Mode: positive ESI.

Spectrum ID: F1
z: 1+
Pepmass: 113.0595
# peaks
57.0337: 4 C3H5O+ (C3H4O lost)
67.0542: 12 C5H7+ (CH2O2 lost)
69.0335: 60 C4H5O+ (C2H4O lost)
69.0699: 3 C5H9+ (CO2 lost)
70.0368: 2
70.0525: 3
71.0491: 5 C4H7O+ (C2H2O lost)
72.9370: 10
79.0542: 4
85.0283: 2
85.0647: 3 C5H9O+ (CO lost)
86.0599: 3
90.9475: 7
95.0490: 7 C6H7O+ (H2O lost)
95.0854: 6
96.0806: 4
108.9582: 3
113.0595: 100 precursor
ID: Composition C6H9O2+; not identified further. Retention 2 s.
Ranked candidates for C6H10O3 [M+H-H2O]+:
  (Hydroxyethyl)methacrylate, C=C(C)C(=O)OCCO (14%)
  none of these (86%)

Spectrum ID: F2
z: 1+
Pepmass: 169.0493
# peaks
72.0443: 5
81.0334: 7 C5H5O+ (C3H4O3 lost)
81.0698: 8 C6H9+ (C2O4 lost)
92.0494: 4
95.0854: 9
109.0283: 38 C6H5O2+ (C2H4O2 lost)
109.0647: 6
109.1011: 5
111.0439: 10 C6H7O2+ (C2H2O2 lost)
123.0803: 6
125.0595: 4 C7H9O2+ (CO2 lost)
126.0310: 15 C6H6O3+•
141.0544: 100 C7H9O3+ (CO lost)
142.0578: 4
151.0754: 4
154.0260: 7
155.0338: 4 C7H7O4+ (CH2 lost)
169.0493: 81 precursor
ID: Ion C8H9O4+, likely [M+H]+ of C8H8O4; structure open. Retention 3 s.
Ranked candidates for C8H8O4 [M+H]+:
  2,6-Dimethoxyquinone, COC1=CC(=O)C=C(OC)C1=O (30%)
  2,5-Dimethoxy-1,4-benzoquinone, COC1=CC(=O)C(OC)=CC1=O (17%)
  4,5-dimethoxycyclohexa-3,5-diene-1,2-dione, COC1=CC(=O)C(=O)C=C1OC (9%)
  3,5-dimethoxycyclohexa-3,5-diene-1,2-dione, COC1=CC(=O)C(=O)C(OC)=C1 (5%)
  none of these (39%)

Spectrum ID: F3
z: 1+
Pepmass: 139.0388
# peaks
55.0545: 6 C4H7+ (C3O3 lost)
65.0386: 23 C5H5+ (C2H2O3 lost)
67.0543: 5 C5H7+ (C2O3 lost)
68.9971: 9 C3HO2+ (C4H6O lost)
81.0334: 4 C5H5O+ (C2H2O2 lost)
83.0490: 20 C5H7O+ (C2O2 lost)
93.0697: 11
95.0491: 6 C6H7O+ (CO2 lost)
97.0283: 4 C5H5O2+ (C2H2O lost)
97.0647: 12
111.0439: 100 C6H7O2+ (CO lost)
111.0801: 5
111.9681: 5
112.0470: 6
116.9720: 9
121.0282: 11 C7H5O2+ (H2O lost)
121.0394: 8
139.0388: 44 precursor
ID: Composition C7H7O3+; not identified further. Retention 4 s.

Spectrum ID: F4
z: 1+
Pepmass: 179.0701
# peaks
55.0181: 20 C3H3O+
73.0283: 29 C3H5O2+
91.0541: 12 C7H7+ (C3H4O3 lost)
95.0492: 9 C6H7O+ (C4H4O2 lost)
95.0602: 18
95.0853: 10 C7H11+ (C3O3 lost)
105.0334: 100 C7H5O+ (C3H6O2 lost)
105.0696: 10 C8H9+ (C2H2O3 lost)
119.0490: 36 C8H7O+ (C2H4O2 lost)
133.0646: 13 C9H9O+ (CH2O2 lost)
133.1010: 10
137.0598: 12 C8H9O2+ (C2H2O lost)
137.0820: 96
147.0438: 85 C9H7O2+ (CH4O lost)
151.0753: 11 C9H11O2+ (CO lost)
155.9745: 11
161.0596: 31 C10H9O2+ (H2O lost)
179.0693: 48 precursor
ID: Composition C10H11O3+; not identified further. Retention 4 s.

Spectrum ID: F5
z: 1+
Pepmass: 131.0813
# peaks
57.0337: 8 C3H5O+ (C2H6N2O lost)
59.0493: 6 C3H7O+ (C2H4N2O lost)
69.0700: 7
85.0284: 10 C4H5O2+ (CH6N2 lost)
85.0759: 70 C4H9N2+ (CH2O2 lost)
86.0599: 19 C4H8NO+ (CH3NO lost)
86.0963: 7
87.0440: 8 C4H7O2+ (CH4N2 lost)
88.0041: 22
89.0594: 8 C4H9O2+ (CH2N2 lost)
90.0549: 46 C3H8NO2+ (C2H3N lost)
95.0853: 7
97.0094: 17
103.0541: 32
113.0703: 6 C5H9N2O+ (H2O lost)
113.9632: 6
114.0548: 26 C5H8NO2+ (NH3 lost)
131.0811: 100 precursor
ID: Composition C5H11N2O2+; not identified further. Retention 4 s.

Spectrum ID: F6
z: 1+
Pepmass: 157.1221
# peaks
55.0545: 73 C4H7+
69.0699: 100 C5H9+ (C4H8O2 lost)
81.0698: 26 C6H9+ (C3H8O2 lost)
83.0490: 35 C5H7O+ (C4H10O lost)
83.0854: 74 C6H11+ (C3H6O2 lost)
93.0697: 47 C7H9+ (C2H8O2 lost)
95.0854: 37 C7H11+ (C2H6O2 lost)
97.0283: 33
97.0647: 64 C6H9O+ (C3H8O lost)
97.1010: 48 C7H13+ (C2H4O2 lost)
111.0439: 32
111.0803: 58 C7H11O+ (C2H6O lost)
115.9639: 31
121.1009: 26 C9H13+ (2 H2O lost)
125.0024: 61
139.0752: 44
139.1115: 38 C9H15O+ (H2O lost)
157.1219: 35 precursor
ID: Ion C9H17O2+, likely [M+H]+ of C9H16O2; structure open. Likely class: Lactones. Retention 5 s.
Ranked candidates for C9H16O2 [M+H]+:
  Hept-trans-2-en-1-yl acetate, CCCCC=CCOC(C)=O (7%)
  hex-2-en-1-yl propanoate, CCCC=CCOC(=O)CC (6%)
  Delta-nonalactone, CCCCC1CCCC(=O)O1 (4%)
  Allyl hexanoate, C=CCOC(=O)CCCCC (3%)
  none of these (80%)

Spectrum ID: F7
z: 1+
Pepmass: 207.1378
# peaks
71.0491: 35 C4H7O+
81.0697: 17 C6H9+
95.0490: 18 C6H7O+
95.0854: 31 C7H11+
107.0855: 21 C8H11+
109.0644: 23 C7H9O+ (C6H10O lost)
119.0853: 18 C9H11+ (C4H8O2 lost)
123.0803: 35 C8H11O+ (C5H8O lost)
123.1166: 16 C9H15+ (C4H4O2 lost)
137.0959: 60 C9H13O+ (C4H6O lost)
147.1164: 26 C11H15+ (C2H4O2 lost)
149.0959: 65 C10H13O+ (C3H6O lost)
161.0595: 31
161.0959: 18 C11H13O+ (C2H6O lost)
161.1324: 16 C12H17+ (CH2O2 lost)
165.1271: 23 C11H17O+ (C2H2O lost)
189.1272: 30 C13H17O+ (H2O lost)
207.1376: 100 precursor
ID: Composition C13H19O2+; not identified further. Retention 5 s.

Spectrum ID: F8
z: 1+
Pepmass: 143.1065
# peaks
55.0545: 70 C4H7+ (C4H8O2 lost)
69.0335: 28 C4H5O+ (C4H10O lost)
69.0698: 61 C5H9+ (C3H6O2 lost)
71.0491: 52 C4H7O+ (C4H8O lost)
73.0283: 37 C3H5O2+ (C5H10 lost)
81.0697: 27 C6H9+ (C2H6O2 lost)
83.0489: 46 C5H7O+ (C3H8O lost)
83.0854: 62 C6H11+ (C2H4O2 lost)
85.0283: 76 C4H5O2+ (C4H10 lost)
85.0647: 30 C5H9O+ (C3H6O lost)
97.0646: 62 C6H9O+ (C2H6O lost)
97.1010: 57 C7H13+ (CH2O2 lost)
107.0854: 36 C8H11+ (2 H2O lost)
115.0387: 27
116.9717: 49
125.0593: 25
125.0958: 55 C8H13O+ (H2O lost)
143.1065: 100 precursor
ID: Composition C8H15O2+; not identified further. Retention 6 s.

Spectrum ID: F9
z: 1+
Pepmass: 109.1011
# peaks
53.0389: 11 C4H5+ (C4H8 lost)
55.0544: 6 C4H7+ (C4H6 lost)
67.0542: 98 C5H7+ (C3H6 lost)
67.9348: 7
68.0575: 3
69.0447: 3
69.0699: 3
79.0541: 19 C6H7+ (C2H6 lost)
80.0574: 4
81.0334: 42
81.0698: 48 C6H9+ (C2H4 lost)
82.0650: 5
87.0039: 11
91.0541: 4
93.0445: 3
94.0412: 3
107.0852: 3
109.1010: 100 precursor
ID: Composition C8H13+; not identified further. Retention 6 s.

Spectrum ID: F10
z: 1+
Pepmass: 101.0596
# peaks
55.0181: 9 C3H3O+ (C2H6O lost)
55.0545: 100 C4H7+ (CH2O2 lost)
56.0497: 22
56.0578: 3
57.0337: 3
59.0493: 31 C3H7O+ (C2H2O lost)
59.0606: 37
60.0446: 7
60.0809: 8
72.0443: 14
72.0681: 3
73.0283: 3
74.0599: 9
83.0238: 4
83.0490: 58 C5H7O+ (H2O lost)
83.0854: 3
89.0017: 3
101.0596: 40 precursor
ID: Ion C5H9O2+, likely [M+H]+ of C5H8O2; structure open. Retention 6 s.
Ranked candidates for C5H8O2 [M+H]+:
  5-valerolactone, O=C1CCCCO1 (24%)
  pent-2-enoic acid, CCC=CC(=O)O (11%)
  4-ethyloxetan-2-one, CCC1CC(=O)O1 (3%)
  Cyclobutanecarboxylic acid, O=C(O)C1CCC1 (3%)
  none of these (59%)

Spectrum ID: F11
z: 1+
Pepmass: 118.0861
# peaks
56.0498: 5 C3H6N+ (C2H6O2 lost)
57.0337: 3 C3H5O+ (C2H7NO lost)
58.0652: 6 C3H8N+ (C2H4O2 lost)
59.0606: 11
59.0731: 6
60.0445: 2
69.0335: 4 C4H5O+ (CH7NO lost)
71.0491: 4 C4H7O+ (CH5NO lost)
72.0443: 15 C3H6NO+ (C2H6O lost)
72.0807: 55 C4H10N+ (CH2O2 lost)
73.0284: 6 C3H5O2+ (C2H7N lost)
74.0599: 8 C3H8NO+ (C2H4O lost)
75.0442: 3 C3H7O2+ (C2H5N lost)
76.9328: 4
87.0552: 2
89.0595: 3 C4H9O2+ (CH3N lost)
91.0541: 25
118.0860: 100 precursor
ID: Composition C5H12NO2+; not identified further. Retention 6 s.

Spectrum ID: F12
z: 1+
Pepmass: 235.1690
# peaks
57.0701: 11 C4H9+
81.0697: 5 C6H9+
95.0856: 5 C7H11+
101.0598: 3 C5H9O2+
109.1010: 5 C8H13+
113.9635: 6
121.0646: 3 C8H9O+
121.1006: 2 C9H13+
126.9722: 2
147.1167: 3 C11H15+ (C4H8O2 lost)
161.0954: 3 C11H13O+ (C4H10O lost)
175.0749: 2
179.1071: 13 C11H15O2+ (C4H8 lost)
189.0909: 2
193.9291: 8
211.9395: 7
217.1935: 5
235.1688: 100 precursor
ID: Composition C15H23O2+; not identified further. Retention 7 s.

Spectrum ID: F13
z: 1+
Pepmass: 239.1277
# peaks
57.0700: 47 C4H9+
67.0542: 24 C5H7+
69.0698: 35 C5H9+
71.0854: 24 C5H11+
81.0699: 45 C6H9+
83.0854: 19 C6H11+
89.0596: 100 C4H9O2+
95.0489: 24 C6H7O+
95.0854: 61 C7H11+
99.0439: 20 C5H7O2+
109.0651: 30 C7H9O+
109.1011: 48 C8H13+
126.9720: 37
133.0854: 34 C6H13O3+
144.9824: 39
153.0908: 25 C9H13O2+ (C4H6O2 lost)
179.1059: 26 C11H15O2+ (C2H4O2 lost)
221.1165: 28 C13H17O3+ (H2O lost)
ID: Ion C13H19O4+, likely [M+H]+ of C13H18O4; structure open. Retention 8 s.

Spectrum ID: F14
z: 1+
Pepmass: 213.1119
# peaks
55.0545: 43 C4H7+
57.0701: 53 C4H9+
69.0699: 100 C5H9+
71.0856: 33 C5H11+
81.0697: 42 C6H9+
83.0854: 78 C6H11+
88.0756: 89
93.0698: 30 C7H9+
95.0853: 67 C7H11+
97.0648: 33 C6H9O+
97.1011: 56 C7H13+
107.0854: 34 C8H11+
125.0232: 33 C6H5O3+ (C5H12O lost)
125.0596: 44 C7H9O2+ (C4H8O2 lost)
153.0543: 73 C8H9O3+ (C3H8O lost)
153.0906: 81 C9H13O2+ (C2H4O2 lost)
167.0701: 55 C9H11O3+ (C2H6O lost)
195.1009: 48 C11H15O3+ (H2O lost)
ID: Ion C11H17O4+, likely [M+H]+ of C11H16O4; structure open. Retention 9 s.

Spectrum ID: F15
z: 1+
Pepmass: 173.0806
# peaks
67.0542: 18 C5H7+
69.0333: 17 C4H5O+
69.0699: 17 C5H9+
71.0491: 35 C4H7O+
81.0335: 23 C5H5O+ (C3H8O3 lost)
81.0698: 26 C6H9+ (C2H4O4 lost)
85.0283: 46 C4H5O2+ (C4H8O2 lost)
95.0854: 35 C7H11+ (CH2O4 lost)
99.0439: 35 C5H7O2+ (C3H6O2 lost)
109.1012: 18
113.0231: 100 C5H5O3+ (C3H8O lost)
113.0596: 33 C6H9O2+ (C2H4O2 lost)
119.9506: 25
127.0390: 18 C6H7O3+ (C2H6O lost)
127.0752: 25 C7H11O2+ (CH2O2 lost)
141.0182: 28
149.9610: 45
167.9715: 25
ID: Ion C8H13O4+, likely [M+H]+ of C8H12O4; structure open. Retention 11 s.

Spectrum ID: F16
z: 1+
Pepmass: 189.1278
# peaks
69.0335: 23 C4H5O+
81.0698: 22 C6H9+
95.0854: 35 C7H11+ (C6H6O lost)
107.0490: 24 C7H7O+ (C6H10 lost)
107.0853: 54 C8H11+ (C5H6O lost)
109.1011: 22 C8H13+ (C5H4O lost)
121.0644: 25 C8H9O+ (C5H8 lost)
121.1010: 35 C9H13+ (C4H4O lost)
131.0854: 26 C10H11+ (C3H6O lost)
133.1010: 100 C10H13+ (C3H4O lost)
135.0801: 47 C9H11O+ (C4H6 lost)
135.1165: 29 C10H15+ (C3H2O lost)
145.1011: 32 C11H13+ (C2H4O lost)
149.0960: 30 C10H13O+ (C3H4 lost)
149.1323: 22
163.0751: 30
173.0954: 27 C12H13O+ (CH4 lost)
173.1322: 31
ID: Ion formula probably C13H17O+. Retention 12 s.

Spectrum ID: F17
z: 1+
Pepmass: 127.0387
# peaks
53.0389: 9 C4H5+ (C2H2O3 lost)
55.0181: 4
69.0335: 32 C4H5O+ (C2H2O2 lost)
71.0492: 4 C4H7O+ (C2O2 lost)
81.0334: 42 C5H5O+ (CH2O2 lost)
84.0807: 2
85.0283: 4 C4H5O2+ (C2H2O lost)
85.0508: 3
97.0283: 5 C5H5O2+ (CH2O lost)
99.0439: 10 C5H7O2+ (CO lost)
109.0283: 100 C6H5O2+ (H2O lost)
110.0316: 4
127.0388: 44 precursor
ID: Composition C6H7O3+; not identified further. Retention 15 s.

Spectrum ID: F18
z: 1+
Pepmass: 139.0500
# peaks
93.0446: 4 C5H5N2+ (CH2O2 lost)
95.0602: 10 C5H7N2+ (CO2 lost)
121.0394: 94 C6H5N2O+ (H2O lost)
122.0429: 5
139.0499: 100 precursor
ID: Putatively Urocanic acid (C6H6N2O2, [M+H]+): O=C(O)C=Cc1c[nH]cn1 Isomers are not excluded. (Organoheterocyclic compounds / Azoles). Retention 22 s.

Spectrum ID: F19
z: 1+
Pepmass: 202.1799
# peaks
57.0700: 1
62.0602: 11 C2H8NO+
85.0646: 2 C5H9O+
86.0600: 1
102.0912: 32 C5H12NO+
103.0945: 1
114.0548: 1
123.1166: 2 C9H15+ (C2H9NO2 lost)
129.1019: 1
130.0497: 1
146.1173: 1 C7H16NO2+ (C4H8 lost)
157.0968: 1
202.1798: 100 precursor
ID: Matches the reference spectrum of 4-Hydroxy-1-(2-hydroxyethyl)-2,2,6,6-tetramethylpiperidine. Formula C11H23NO2, ion [M+H]+, structure CC1(C)CC(O)CC(C)(C)N1CCO. Retention 23 s.

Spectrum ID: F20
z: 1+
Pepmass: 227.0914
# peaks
70.0651: 4
87.0440: 11 C4H7O2+
89.0596: 6 C4H9O2+
93.0698: 4
100.1120: 9
103.0389: 14 C4H7O3+
121.0646: 9 C8H9O+
137.0597: 7 C8H9O2+ (C3H6O3 lost)
149.0596: 17 C9H9O2+ (C2H6O3 lost)
155.0698: 5 C8H11O3+ (C3H4O2 lost)
159.0439: 4 C10H7O2+ (CH8O3 lost)
163.0964: 13
167.0701: 100 C9H11O3+ (C2H4O2 lost)
168.0744: 4
177.0541: 39 C10H9O3+ (CH6O2 lost)
191.0911: 6
209.0809: 10 C11H13O4+ (H2O lost)
227.0902: 6 precursor
ID: Ion C11H15O5+, likely [M+H]+ of C11H14O5; structure open. Retention 30 s.

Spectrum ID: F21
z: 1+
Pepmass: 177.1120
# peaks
58.0654: 7
81.0698: 8 C6H9+ (C2H8O4 lost)
87.0440: 5 C4H7O2+ (C4H10O2 lost)
89.0596: 35 C4H9O2+ (C4H8O2 lost)
91.0540: 5 C7H7+ (CH10O4 lost)
95.0854: 8 C7H11+ (CH6O4 lost)
97.0647: 98 C6H9O+ (C2H8O3 lost)
111.0019: 8
119.0490: 14
120.0073: 7
121.0646: 5
123.0802: 10 C8H11O+ (3 H2O lost)
134.0046: 5
141.0908: 100 C8H13O2+ (2 H2O lost)
142.0943: 6
149.0596: 6
159.0470: 9
177.1141: 5
ID: Ion C8H17O4+, likely [M+H]+ of C8H16O4; structure open. Retention 32 s.
Ranked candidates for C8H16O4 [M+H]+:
  CC(O)C1(O)CCC(O)OC1C (in silico) (8%)
  2,3-Dihydropyrenophorolic acid, CC(O)CCC(O)CCC(=O)O (4%)
  none of these (88%)

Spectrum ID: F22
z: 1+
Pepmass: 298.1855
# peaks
59.0494: 3
85.0284: 4 C4H5O2+
87.0439: 25 C4H7O2+
89.0596: 34 C4H9O2+
103.0389: 60 C4H7O3+
103.0752: 4
121.0857: 19 C5H13O3+
131.0701: 19 C6H11O3+
133.0857: 39 C6H13O3+
146.0809: 5
147.0649: 11 C6H11O4+
151.0961: 6 C6H15O4+
175.0967: 3
207.1225: 42 C9H19O5+ (C3H9NO2 lost)
235.1173: 31 C10H19O6+ (C2H9NO lost)
253.1277: 100 C10H21O7+ (C2H7N lost)
254.1310: 5
298.1874: 14 precursor
ID: Ion C12H28NO7+, likely [M+NH4]+ of C12H24O7; structure open. Likely class: Carboxylic acids and derivatives. Retention 36 s.
Ranked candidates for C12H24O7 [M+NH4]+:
  CCOC(=O)COCCOCCOCCOCCO (48%)
  none of these (52%)

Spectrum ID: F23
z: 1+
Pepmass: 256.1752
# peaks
87.0439: 3
89.0595: 100 C4H9O2+ (*CCOCCO)
90.0629: 2
107.0701: 3
115.0751: 4
133.0857: 62 C6H13O3+ (*CCOCCOCCO)
134.0891: 2
151.0962: 6 C6H15O4+ (*OCCOCCOCCO)
177.1119: 11 C8H17O4+ (*CCOCCOCCOCCO)
195.1225: 4 C8H19O5+ (*OCCOCCOCCOCCO)
215.0159: 2
239.1485: 82 C10H23O6+ (NH3 lost)
240.1518: 5
ID: Best structure, with high confidence: pentaethylene glycol, OCCOCCOCCOCCOCCO (C10H22O6, [M+NH4]+). Likely class: Organooxygen compounds. Retention 37 s.
Ranked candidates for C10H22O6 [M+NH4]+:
  pentaethylene glycol, OCCOCCOCCOCCOCCO (91%)
  none of these (9%)

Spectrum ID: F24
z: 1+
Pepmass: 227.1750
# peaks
69.0698: 2 C5H9+
79.0541: 1 C6H7+
96.0806: 14 C6H10N+
97.0647: 1 C6H9O+
100.1119: 3 C6H14N+
109.1010: 1 C8H13+
113.1071: 3 C6H13N2+
114.0912: 12 C6H12NO+
115.0752: 1 C6H11O2+
153.0542: 1
163.9401: 1
167.0700: 3
177.0542: 1
181.0493: 1
209.0789: 1
209.1648: 21 C12H21N2O+ (H2O lost)
210.1681: 2
227.1750: 100 precursor
ID: Composition C12H23N2O2+; not identified further. Retention 40 s.

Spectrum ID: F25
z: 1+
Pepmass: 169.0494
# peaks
69.0335: 10 C4H5O+
81.0334: 11 C5H5O+ (C3H4O3 lost)
81.0698: 12 C6H9+ (C2O4 lost)
95.0854: 14
109.0283: 49 C6H5O2+ (C2H4O2 lost)
109.0647: 18
111.0439: 15 C6H7O2+ (C2H2O2 lost)
123.0439: 8 C7H7O2+ (CH2O2 lost)
123.0802: 29
125.0595: 12 C7H9O2+ (CO2 lost)
126.0309: 14 C6H6O3+•
127.0388: 24 C6H7O3+ (C2H2O lost)
128.9506: 13
141.0544: 100 C7H9O3+ (CO lost)
141.0907: 9
146.9611: 17
151.0751: 19
169.0492: 87 precursor
ID: Composition C8H9O4+; not identified further. Retention 41 s.

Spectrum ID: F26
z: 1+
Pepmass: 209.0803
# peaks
55.0181: 46 C3H3O+
59.0493: 28 C3H7O+
84.9596: 32
87.0439: 64 C4H7O2+
89.0596: 57 C4H9O2+
91.0540: 29 C7H7+
96.0806: 30
103.0389: 56 C4H7O3+
121.0646: 27 C8H9O+ (C3H4O3 lost)
149.0231: 43 C8H5O3+ (C3H8O lost)
149.0595: 36 C9H9O2+ (C2H4O2 lost)
149.0960: 19
163.0961: 28
167.9748: 28
174.0547: 52
177.0543: 77 C10H9O3+ (CH4O lost)
191.0697: 36 C11H11O3+ (H2O lost)
209.0795: 100 precursor
ID: Composition C11H13O4+; not identified further. Retention 41 s.

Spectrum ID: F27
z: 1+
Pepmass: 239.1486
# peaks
89.0595: 100 C4H9O2+
107.0701: 3
133.0857: 42 C6H13O3+
151.0962: 3
177.1119: 5 C8H17O4+ (C2H6O2 lost)
195.1225: 3
239.1484: 11 precursor
ID: Composition C10H23O6+; not identified further. Likely class: Organooxygen compounds. May be an in-source fragment. Retention 42 s.

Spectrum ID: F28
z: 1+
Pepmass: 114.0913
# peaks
57.0337: 2 C3H5O+ (C3H7N lost)
59.0493: 3 C3H7O+ (C3H5N lost)
67.0543: 2 C5H7+ (CH5NO lost)
68.0495: 3 C4H6N+ (C2H6O lost)
69.0335: 11 C4H5O+ (C2H7N lost)
69.0699: 22 C5H9+ (CH3NO lost)
70.0651: 2 C4H8N+ (C2H4O lost)
71.0491: 7 C4H7O+ (C2H5N lost)
72.9371: 4
73.0647: 3 C4H9O+ (C2H3N lost)
79.0541: 5 C6H7+ (H2O + NH3 lost)
86.0599: 2 C4H8NO+ (C2H4 lost)
87.0439: 6
90.9476: 3
96.0806: 4 C6H10N+ (H2O lost)
97.0283: 4
97.0647: 5 C6H9O+ (NH3 lost)
114.0912: 100 precursor
ID: Composition C6H12NO+; not identified further. May be an in-source fragment. Retention 42 s.

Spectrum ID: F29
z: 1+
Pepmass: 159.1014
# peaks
55.9346: 5
71.0491: 9 C4H7O+ (C4H8O2 lost)
81.0698: 12 C6H9+ (C2H6O3 lost)
85.0284: 5 C4H5O2+ (C4H10O lost)
95.0854: 25 C7H11+ (CH2O2 + H2O lost)
97.0647: 100 C6H9O+ (C2H6O2 lost)
98.0680: 6
99.0439: 10 C5H7O2+ (C3H8O lost)
99.0803: 8 C6H11O+ (C2H4O2 lost)
113.0595: 14 C6H9O2+ (C2H6O lost)
113.9635: 11
114.0912: 5
123.0802: 12 C8H11O+ (2 H2O lost)
131.9741: 7
139.0514: 15
141.0179: 5
141.0546: 6
141.0908: 58 C8H13O2+ (H2O lost)
ID: Ion C8H15O3+, likely [M+H]+ of C8H14O3; structure open. Retention 44 s.

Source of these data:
Source given for the study: built environment
MS platform: Q Exactive
Preparation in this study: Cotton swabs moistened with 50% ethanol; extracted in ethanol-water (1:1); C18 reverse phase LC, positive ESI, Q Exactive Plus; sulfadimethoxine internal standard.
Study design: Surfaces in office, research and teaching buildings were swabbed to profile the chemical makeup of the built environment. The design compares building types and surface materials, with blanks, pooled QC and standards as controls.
Extract: 50% ethanol
Method: C18 positive ESI Q Exactive Plus
Surface location: floor_Lab
Material: linoleum surface swab
Setting: research building
Dataset: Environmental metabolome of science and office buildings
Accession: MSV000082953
